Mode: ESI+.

{"spectrumId": "F1", "z": "1+", "pepmass": 205.0971, "ms2": [[115.0545, 359, "C9H7+ loss of C2H6N2O2"], [117.0586, 293], [118.0651, 999, "C8H8N+ (*c1c[nH]c2ccccc12)"], [130.0639, 187, "C9H8N+ indolylmethyl (quinolinium)"], [132.0815, 255, "C9H10N+ (*Cc1c[nH]c2ccccc12)"], [142.0650, 254, "C10H8N+ loss of CH5NO2"], [143.0725, 420], [144.0799, 497, "C10H10N+ loss of CH3NO2"], [146.0595, 765, "C9H8NO+ loss of C2H5NO"], [170.0593, 279, "C11H8NO+ loss of H2O + NH3"]]}
Call: Level 2: Tryptophan | C11H12N2O2 | [M+H]+ | [nH]1cc(CC(N)C(=O)O)c2ccccc12 Regioisomers cannot be ruled out by MS2. Compound class: Organoheterocyclic compounds / Indoles and derivatives. Retention 2.8 min.

{"spectrumId": "F2", "z": "1+", "pepmass": 201.1391, "ms2": [[91.0508, 40], [116.0596, 39], [129.0690, 34, "C10H9+ loss of C3H8N2"], [131.0853, 474, "C10H11+ (*C1CCCc2ccccc21)"], [132.0883, 75], [144.0842, 30], [173.1058, 33, "C11H13N2+ loss of C2H4"], [201.1391, 999, "precursor"]]}
Call: Best structure, with high confidence: tetrahydrozoline, c1ccc2c(c1)CCCC2C1=NCCN1 (C13H16N2, [M+H]+). Class: Tetralins. Estimated probability 0.91. Retention 3.5 min.
Chance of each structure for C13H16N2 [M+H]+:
- tetrahydrozoline, c1ccc2c(c1)CCCC2C1=NCCN1, p=0.91
- c1cc2c(cc1CC1=NCCN1)CCC2, p=0.04
- not listed, p=0.05

{"spectrumId": "F3", "z": "1+", "pepmass": 520.3398, "ms2": [[104.1062, 223, "C5H14NO+"], [124.9996, 117, "C2H6O4P+"], [166.0610, 27], [184.0737, 999], [185.0765, 89], [258.1087, 30], [502.3267, 74, "C26H49NO6P+ loss of H2O"], [520.3401, 138, "precursor"]]}
Call: Level 3: LPC 18:2 | C26H50NO7P | [M+H]+. Retention 7.6 min.

{"spectrumId": "F4", "z": "1+", "pepmass": 496.3410, "ms2": [[104.1067, 140, "C5H14NO+"], [124.9990, 57, "C2H6O4P+"], [166.0626, 34], [184.0738, 999], [185.0768, 54], [186.0764, 29], [258.1118, 30], [313.2735, 60, "C19H37O3+ loss of C5H14NO4P"], [478.3312, 42, "C24H49NO6P+ loss of H2O"], [496.3412, 193, "precursor"]]}
Call: [M+H]+ of LPC 16:0, C24H50NO7P (rule-based lipid annotation). Branching and the place of the chain on the backbone are not determined. Retention 7.8 min.

{"spectrumId": "F5", "z": "1+", "pepmass": 496.3402, "ms2": [[104.1061, 226, "C5H14NO+"], [124.9985, 42, "C2H6O4P+"], [164.9853, 35], [166.0627, 46, "C5H13NO3P+"], [184.0736, 999], [185.0743, 81], [313.2751, 70, "C19H37O3+ loss of C5H14NO4P"], [331.1759, 46], [478.3273, 56, "C24H49NO6P+ loss of H2O"], [496.3371, 137, "precursor"]]}
Call: [M+H]+ of LPC 16:0, C24H50NO7P (rule-based lipid annotation). Retention 7.9 min.

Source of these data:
Organism listed for the study: Homo sapiens
Instrument: maXis
This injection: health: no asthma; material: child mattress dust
Title: Mattress Dust
Keywords: asthma
